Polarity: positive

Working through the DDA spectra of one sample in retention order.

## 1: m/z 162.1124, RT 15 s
162.113  100 = C7H16NO3+ precursor, 144.102  4 = C7H14NO2+, 135.032  4, 134.035  3, 126.092  11 = C7H12NO+, 116.071  6 = C5H10NO2+, 103.039  17 = C4H7O3+, 102.091  4 = C5H12NO+,
102.063  7, 102.055  6 = C4H8NO2+, 101.060  13 = C5H9O2+, 98.097  2 = C6H12N+, 98.060  4 = C5H8NO+, 87.044  2 = C4H7O2+, 85.029  4 = C4H5O2+, 84.960  6,
70.065  4 = C4H8N+, 62.060  4 = C2H8NO+, 61.085  3, 60.081  18 = C3H10N+, 58.066  2 = C3H8N+, 55.055  5 = C4H7+
Annotation?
The ion is C7H16NO3+. Confidence 1.00.

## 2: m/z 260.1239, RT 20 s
260.124  100 = C10H18N3O5+ precursor, 244.118  12, 243.170  9, 243.134  4, 242.113  6, 200.103  12 = C8H14N3O3+, 147.113  10 = C6H15N2O2+, 147.077  42 = C5H11N2O3+,
146.093  15 = C5H12N3O2+, 143.118  7 = C7H15N2O+, 136.076  4 = C8H10NO+, 130.087  8 = C6H12NO2+, 130.050  25 = C5H8NO3+, 129.102  19 = C6H13N2O+, 101.060  4 = C5H9O2+, 86.097  34 = C5H12N+,
86.060  4 = C4H8NO+, 85.084  4, 84.081  72 = C5H10N+, 84.045  6 = C4H6NO+, 72.081  6 = C4H10N+, 70.065  5 = C4H8N+
Identity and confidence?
Likely formula C10H17N3O5 ([M+H]+, ion C10H18N3O5+). Class: Carboxylic acids and derivatives. Confidence 0.97.

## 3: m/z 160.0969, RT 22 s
160.097  33 = C7H14NO3+ precursor, 143.090  9, 142.087  100 = C7H12NO2+, 124.076  10 = C7H10NO+, 113.964  6, 101.060  6, 100.076  5 = C5H10NO+, 99.063  4,
98.060  64 = C5H8NO+, 86.060  9 = C4H8NO+, 70.065  4 = C4H8N+, 60.081  3
Which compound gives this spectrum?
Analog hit: N-methyldeoxynojirimycin | CN1CC(O)C(O)C(O)C1CO | [M+H]+ | delta -18.0106 | -H2O. That gives C7H14NO3+. The formula is firmer than the structure.

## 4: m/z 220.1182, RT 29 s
220.119  15 = C9H18NO5+ precursor, 204.102  12, 203.082  8, 202.108  45 = C9H16NO4+, 184.097  16, 174.132  18, 174.113  19 = C8H16NO3+, 173.129  82,
162.091  20, 156.102  67 = C8H14NO2+, 150.059  9, 133.105  15, 132.102  100 = C6H14NO2+, 128.107  12 = C7H14NO+, 112.076  26, 102.055  9 = C4H8NO2+,
101.060  18 = C5H9O2+, 100.076  17 = C5H10NO+, 87.100  12, 86.097  99 = C5H12N+, 84.081  13 = C5H10N+, 60.045  99 = C2H6NO+
Identity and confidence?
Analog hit: Ser-Ile | CCC(C)C(NC(=O)C(N)CO)C(=O)O | [M+H]+ | delta +0.9840 | +O -HN. Formula C9H17NO5, [M+H]+. The scaffold is a hypothesis.

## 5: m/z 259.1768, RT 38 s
259.177  100 = C11H23N4O3+ precursor, 243.134  39, 242.150  49 = C11H20N3O3+, 214.108  11, 213.099  13, 200.129  11 = C10H18NO3+, 197.129  48 = C10H17N2O2+, 185.104  24 = C7H13N4O2+,
175.119  18 = C6H15N4O2+, 158.092  19 = C6H12N3O2+, 143.118  18 = C7H15N2O+, 132.102  36 = C6H14NO2+, 129.066  10 = C5H9N2O2+, 116.071  7 = C5H10NO2+, 115.087  6 = C5H11N2O+, 112.087  6 = C5H10N3+,
101.071  8 = C4H9N2O+, 86.097  44 = C5H12N+, 85.065  7 = C5H9O+, 84.045  20 = C4H6NO+, 83.060  9 = C4H7N2+, 70.065  13 = C4H8N+
What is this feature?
Likely formula C11H22N4O3 ([M+H]+, ion C11H23N4O3+). Class: Carboxylic acids and derivatives. Confidence 0.89.

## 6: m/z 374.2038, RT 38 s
298.140  11 = C13H20N3O5+, 294.145  15 = C14H20N3O4+, 281.113  11 = C13H17N2O5+, 277.118  11 = C14H17N2O4+, 243.109  32 = C9H15N4O4+, 242.150  14 = C11H20N3O3+, 226.082  36 = C9H12N3O4+, 209.056  23,
199.181  18 = C11H23N2O+, 184.072  12 = C7H10N3O3+, 181.061  14 = C8H9N2O3+, 147.077  44 = C5H11N2O3+, 132.077  71 = C4H10N3O2+, 130.050  33 = C5H8NO3+, 115.051  24 = C4H7N2O2+, 101.071  16 = C4H9N2O+,
87.055  49 = C3H7N2O+, 86.097  100 = C5H12N+, 84.045  25 = C4H6NO+, 72.081  13 = C4H10N+, 70.065  37 = C4H8N+, 70.029  15 = C3H4NO+
What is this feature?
Likely formula C15H27N5O6 ([M+H]+, ion C15H28N5O6+). Class: Polypeptides. Confidence 0.95.
Possible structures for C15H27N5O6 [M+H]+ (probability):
- Asn-Gln-Ile, CCC(C)C(NC(=O)C(CCC(N)=O)NC(=O)C(N)CC(N)=O)C(=O)O 0.08
- Asn-Gln-Leu, CC(C)CC(NC(=O)C(CCC(N)=O)NC(=O)C(N)CC(N)=O)C(=O)O 0.07
- none of these 0.85

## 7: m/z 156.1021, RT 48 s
156.102  35 = C8H14NO2+ precursor, 139.076  13 = C8H11O2+, 138.055  5, 125.003  66, 112.076  100 = C6H10NO+, 111.969  14, 111.081  11 = C7H11O+, 110.060  5 = C6H8NO+,
106.992  60, 100.076  11 = C5H10NO+, 97.065  30 = C6H9O+, 97.008  22, 95.086  5 = C7H11+, 93.070  5 = C7H9+, 86.097  6 = C5H12N+, 84.081  15 = C5H10N+,
84.045  5 = C4H6NO+, 83.013  5 = C4H3O2+, 79.021  8, 78.997  12, 70.065  8 = C4H8N+, 69.070  7 = C5H9+
Best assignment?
The ion is C8H14NO2+. Confidence 0.97.
Possible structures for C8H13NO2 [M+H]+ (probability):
- 2-(7-oxoazepan-2-yl)acetaldehyde, O=CCC1CCCCC(=O)N1 0.07
- 2-[(2S,4S)-4-methyl-6-oxopiperidin-2-yl]acetaldehyde, CC1CC(=O)NC(CC=O)C1 0.04
- none of these 0.89

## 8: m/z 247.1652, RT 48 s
230.104  6, 224.928  10, 203.111  4, 202.108  32 = C9H16NO4+, 184.097  14 = C9H14NO3+, 157.105  7, 156.102  100 = C8H14NO2+, 127.050  13 = C5H7N2O2+,
124.087  5, 121.065  8 = C8H9O+, 112.076  19 = C6H10NO+, 100.076  4 = C5H10NO+, 86.097  10 = C5H12N+, 72.081  6 = C4H10N+, 70.065  11 = C4H8N+, 69.070  3
Identity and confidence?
The ion is C11H23N2O4+. Class: Carboxylic acids and derivatives. Confidence 0.98.

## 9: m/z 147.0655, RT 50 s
147.065  5 = C6H11O4+ precursor, 130.967  3, 130.050  9, 129.055  23 = C6H9O3+, 112.048  3, 111.044  46 = C6H7O2+, 102.063  7, 102.055  11,
101.060  100 = C5H9O2+, 88.039  3, 84.045  32, 83.049  22 = C5H7O+, 59.050  6 = C3H7O+, 55.055  34 = C4H7+
What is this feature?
[M+H]+ of adipic acid (C6H10O4); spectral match. O=C(O)CCCCC(=O)O. Compound class: Lipids and lipid-like molecules > Fatty Acyls.

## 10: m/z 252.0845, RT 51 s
252.084  100 = C10H15NNaO5+ precursor, 236.091  3, 235.108  4, 225.005  16, 207.113  13, 206.994  5, 206.081  4, 193.098  2,
186.010  2, 167.090  3, 166.087  36 = C9H12NO2+, 154.084  10 = C6H13NNaO2+, 152.071  2 = C8H10NO2+, 140.069  6 = C5H11NNaO2+, 137.060  3 = C8H9O2+, 136.076  4 = C8H10NO+,
136.062  3, 120.081  27 = C8H10N+, 89.060  2 = C4H9O2+, 80.050  3 = C5H6N+, 70.065  3 = C4H8N+, 60.045  22 = C2H6NO+
Which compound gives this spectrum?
The ion is C10H15NNaO5+. Class: Carboxylic acids and derivatives. This ion alone may not settle the call. Confidence 0.98.

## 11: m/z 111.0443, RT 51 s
111.044  15 = C6H7O2+ precursor, 105.003  14, 100.024  7, 96.009  7, 94.029  8, 88.004  6, 87.004  58, 84.081  8,
84.053  7, 83.049  90 = C5H7O+, 82.065  6, 79.018  4 = C5H3O+, 77.999  6, 70.942  7, 70.065  6, 69.070  4,
69.034  10 = C4H5O+, 68.050  12, 67.055  7 = C5H7+, 56.058  4, 55.055  100 = C4H7+, 55.018  10 = C3H3O+
Identity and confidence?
The ion is C6H7O2+. Possibly formed in the source. Confidence 0.96.

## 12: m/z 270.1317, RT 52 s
270.132  100 = C11H21NNaO5+ precursor, 253.071  9, 248.901  5, 235.060  10, 225.123  4, 225.076  7, 221.033  4, 207.066  5,
203.023  11, 193.050  5, 183.066  10 = C9H11O4+, 179.071  6 = C10H11O3+, 165.055  12 = C9H9O3+, 151.039  5 = C8H7O3+, 140.071  4 = C7H10NO2+, 137.060  3 = C8H9O2+,
127.039  7 = C6H7O3+, 126.128  3 = C8H16N+, 111.044  4 = C6H7O2+, 101.023  5 = C4H5O3+, 100.076  4 = C5H10NO+, 70.065  5 = C4H8N+
Annotation?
Likely formula C11H21NO5 ([M+Na]+, ion C11H21NNaO5+). This ion alone may not settle the call. Confidence 0.91.

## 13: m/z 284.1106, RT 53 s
284.110  100 = C11H19NNaO6+ precursor, 267.134  9, 267.012  10, 266.186  14, 160.076  25 = C10H10NO+, 149.159  6, 140.071  8 = C7H10NO2+, 136.076  7 = C8H10NO+,
121.101  6 = C9H13+, 118.994  6, 109.101  6 = C8H13+, 104.931  5, 96.072  5, 89.060  9 = C4H9O2+, 73.029  8 = C3H5O2+, 70.065  15 = C4H8N+,
55.951  5
What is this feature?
The ion is C11H19NNaO6+. This ion alone may not settle the call. Confidence 0.96.

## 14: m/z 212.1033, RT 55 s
212.103  53 = C9H14N3O3+ precursor, 196.098  10, 195.096  9, 195.077  10 = C9H11N2O3+, 194.093  100 = C9H12N3O2+, 189.044  7, 184.097  25, 168.066  8 = C8H10NO3+,
166.087  21, 166.050  9 = C8H8NO3+, 138.092  30 = C8H12NO+, 126.066  16 = C5H8N3O+, 125.024  7 = C6H5O3+, 100.076  10 = C5H10NO+, 89.060  9 = C4H9O2+, 88.076  27 = C4H10NO+,
87.044  12 = C4H7O2+, 86.097  10 = C5H12N+, 86.060  7 = C4H8NO+, 81.034  22 = C5H5O+, 72.081  7 = C4H10N+, 70.066  12 = C4H8N+
Which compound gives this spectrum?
The ion is C9H14N3O3+. Confidence 0.99.

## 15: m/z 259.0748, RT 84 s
259.075  7 = C10H15N2O4S+ precursor, 242.068  4, 241.064  31 = C10H13N2O3S+, 232.243  3, 232.072  4, 198.113  4, 170.027  10 = C7H8NO2S+, 143.036  5,
142.032  100 = C6H8NOS+, 136.076  7 = C8H10NO+, 130.057  3, 120.081  9 = C8H10N+, 114.037  6 = C5H8NS+, 100.076  5 = C5H10NO+, 86.060  4, 70.066  7 = C4H8N+,
55.018  3
What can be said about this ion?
Likely formula C10H14N2O4S ([M+H]+, ion C10H15N2O4S+). Class: Carboxylic acids and derivatives. Confidence 0.93.

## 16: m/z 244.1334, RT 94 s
244.133  89 = C15H18NO2+ precursor, 229.110  16 = C14H15NO2+•, 181.097  9, 149.107  3, 142.062  5, 132.102  4, 129.103  6, 120.081  12 = C8H10N+,
100.076  4 = C5H10NO+, 98.060  3, 86.097  100 = C5H12N+, 84.081  4, 72.081  3, 70.066  14 = C4H8N+, 69.070  3
What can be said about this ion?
The ion is C15H18NO2+. Confidence 0.99.
Possible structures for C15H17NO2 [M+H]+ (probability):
- 4-methoxy-N-(4-methoxyphenyl)-N-methylaniline, COc1ccc(N(C)c2ccc(OC)cc2)cc1 0.10
- 5,8-dimethoxy-1,2,3,4-tetrahydroacridine, COc1ccc(OC)c2nc3c(cc12)CCCC3 0.08
- none of these 0.82

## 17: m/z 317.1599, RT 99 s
301.118  12, 300.153  11, 299.149  19 = C15H23O6+, 281.138  22 = C15H21O5+, 272.124  15, 263.129  31 = C15H19O4+, 245.117  31 = C15H17O3+, 235.133  31 = C14H19O3+,
219.138  27 = C14H19O2+, 218.125  15, 217.122  100 = C14H17O2+, 175.112  40 = C12H15O+, 173.133  20 = C13H17+, 171.117  10 = C13H15+, 147.117  13 = C11H15+, 135.081  37 = C9H11O+,
119.086  50 = C9H11+, 115.076  11 = C6H11O2+, 107.086  20 = C8H11+, 105.070  11 = C8H9+, 86.096  17, 69.070  13 = C5H9+
What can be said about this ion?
Level 4: C15H25O7+.

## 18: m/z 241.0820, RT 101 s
241.082  6 = C10H13N2O5+ precursor, 225.059  14, 224.055  100 = C10H10NO5+, 223.071  51 = C10H11N2O4+, 156.030  8 = C6H6NO4+, 138.019  21 = C6H4NO3+, 137.035  9 = C6H5N2O2+, 87.044  31 = C4H7O2+,
86.097  4, 84.045  7 = C4H6NO+, 70.066  6 = C4H8N+
Which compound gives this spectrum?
Likely formula C10H12N2O5 ([M+H]+, ion C10H13N2O5+). Confidence 0.87.

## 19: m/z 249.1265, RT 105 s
226.923  15, 224.927  10, 165.967  5, 155.949  5, 152.865  5, 150.059  24 = C5H12NO2S+, 104.053  5 = C4H10NS+, 99.044  5 = C5H7O2+,
90.864  5, 88.039  5 = C3H6NO2+, 84.960  5, 72.081  100 = C4H10N+, 69.024  5, 57.034  4 = C3H5O+, 55.055  5 = C4H7+
Which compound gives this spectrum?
Likely formula C10H20N2O3S ([M+H]+, ion C10H21N2O3S+). Class: Carboxylic acids and derivatives. Confidence 0.93.
Possible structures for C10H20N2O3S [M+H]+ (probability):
- CSCCC(NC(=O)C(N)C(C)C)C(=O)O 0.30
- none of these 0.70

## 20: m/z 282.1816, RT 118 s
269.077  44, 265.216  8, 265.118  13, 264.122  10, 254.992  9, 241.083  13, 237.124  100 = C12H17N2O3+, 219.113  53 = C12H15N2O2+,
196.117  8, 195.113  71 = C10H15N2O2+, 178.087  54 = C10H12NO2+, 140.144  9 = C9H18N+, 136.076  37 = C8H10NO+, 133.086  13, 129.070  8 = C10H9+, 121.101  9 = C9H13+,
97.101  8 = C7H13+, 95.086  9 = C7H11+, 89.060  35, 86.097  11 = C5H12N+, 81.070  8 = C6H9+, 70.065  15 = C4H8N+
What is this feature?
Likely formula C14H20N2O3 ([M+NH4]+, ion C14H24N3O3+). Confidence 0.90.
